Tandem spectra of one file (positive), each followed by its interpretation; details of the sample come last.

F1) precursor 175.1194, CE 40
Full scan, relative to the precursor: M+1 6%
60.056 428
70.065 999 C4H8N+ (C2H7N3O2 lost)
72.081 51 C4H10N+ (C2H5N3O2 lost)
112.087 65 C5H10N3+ (CH5NO2 lost)
116.071 476 C5H10NO2+ (piece *CCCC(N)C(=O)O)
130.098 190 C5H12N3O+ (CH3NO lost)
157.109 27 C6H13N4O+ (H2O lost)
158.093 155 C6H12N3O2+ (NH3 lost)
175.120 834 C6H15N4O2+ (precursor)
[M+H]+, C6H14N4O2, N=C(N)NCCCC(N)C(=O)O, Arginine [level 2]. RT = 14.1 min

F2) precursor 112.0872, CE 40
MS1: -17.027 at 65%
83.061 114 C4H7N2+ (CH3N lost)
84.058 78
84.081 157
95.061 999 C5H7N2+ (NH3 lost)
112.088 408 C5H10N3+ (precursor)
Ion formula C5H10N3+; adduct and structure open. Possibly formed in the source. RT = 13.6 min

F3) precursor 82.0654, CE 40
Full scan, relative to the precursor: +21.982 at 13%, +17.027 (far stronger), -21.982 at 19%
55.055 324 C4H7+ (HCN lost)
67.042 139
80.050 105
82.065 999 C5H8N+ (precursor)
Ion formula C5H8N+; adduct and structure open. RT = 13.6 min.
Chance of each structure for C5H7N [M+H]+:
  5% 3-isocyanobut-1-ene, [C-]#[N+]C(C)C=C
  4% pent-2-enenitrile, CCC=CC#N
  4% 2-cyclopropylacetonitrile, N#CCC1CC1
  87% something else

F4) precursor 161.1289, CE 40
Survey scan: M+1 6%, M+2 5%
84.081 999 C5H10N+ (C2H7NO2 lost)
98.097 71 C6H12N+ (CH5NO2 lost)
116.107 49 C6H14NO+ (CH3NO lost)
130.087 447 C6H12NO2+ (CH5N lost)
144.103 21 C7H14NO2+ (NH3 lost)
161.129 166 C7H17N2O2+ (precursor)
Neutral formula C7H16N2O2 ([M+H]+); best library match N-Methyllysine, SMILES NC(CCCCNC)C(=O)O. RT = 13.1 min

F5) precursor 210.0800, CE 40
59.049 33 C3H7O+ (C4H9NO3S lost)
69.070 31 C5H9+ (C2H7NO4S lost)
70.065 26 C4H8N+ (C3H8O4S lost)
71.045 29
87.022 29
88.076 167 C4H10NO+ (C3H6O3S lost)
106.086 122 C4H12NO2+ (C3H4O2S lost)
107.849 26
109.101 31
123.011 122 C3H7O3S+ (C4H9NO lost)
129.019 49
139.123 36
177.909 25
182.119 54
210.080 999 C7H16NO4S+ (precursor)
Ion formula C7H16NO4S+; adduct and structure open. RT = 13.1 min.
Chance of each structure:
  19% 3-[bis(2-hydroxyethyl)amino]propane-1-sulfonic acid, O=S(=O)(O)CCCN(CCO)CCO as [M+H-H2O]+
  4% 3[N-Morpholino]propane sulfonic acid, O=S(=O)(O)CCCN1CCOCC1 as [M+H]+
  77% something else

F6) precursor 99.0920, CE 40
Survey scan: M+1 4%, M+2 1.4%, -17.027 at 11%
55.055 102 C4H7+ (CH4N2 lost)
56.050 26 C3H6N+ (C2H5N lost)
82.065 478 C5H8N+ (NH3 lost)
99.092 999 C5H11N2+ (precursor)
Ion formula C5H11N2+; adduct and structure open. Class: Organonitrogen compounds. RT = 13.7 min.
Chance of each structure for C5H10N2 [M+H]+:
  44% 5-aminopentanenitrile, N#CCCCCN
  56% something else

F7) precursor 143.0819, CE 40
55.055 220 C4H7+ (C2H4N2O2 lost)
80.050 168 C5H6N+ (CH5NO2 lost)
80.886 147
104.895 173
143.082 999 C6H11N2O2+ (precursor)
Ion formula C6H11N2O2+; adduct and structure open. RT = 13.5 min.
Chance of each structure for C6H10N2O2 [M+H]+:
  7% NC1C(=O)NCC=CC1O (in silico)
  3% 4-cyano-4-hydroxypentanamide, CC(O)(C#N)CCC(N)=O
  90% something else

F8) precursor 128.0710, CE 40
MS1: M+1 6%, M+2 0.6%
82.065 27
83.069 111
84.081 999 C5H10N+ (CO2 lost)
Tentative composition C6H10NO2+. RT = 13.6 min

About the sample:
MS platform: Thermo Q Exactive HF-X Orbitrap
Run type: pooled QC
Method: positive ion data-dependent MS/MS
Run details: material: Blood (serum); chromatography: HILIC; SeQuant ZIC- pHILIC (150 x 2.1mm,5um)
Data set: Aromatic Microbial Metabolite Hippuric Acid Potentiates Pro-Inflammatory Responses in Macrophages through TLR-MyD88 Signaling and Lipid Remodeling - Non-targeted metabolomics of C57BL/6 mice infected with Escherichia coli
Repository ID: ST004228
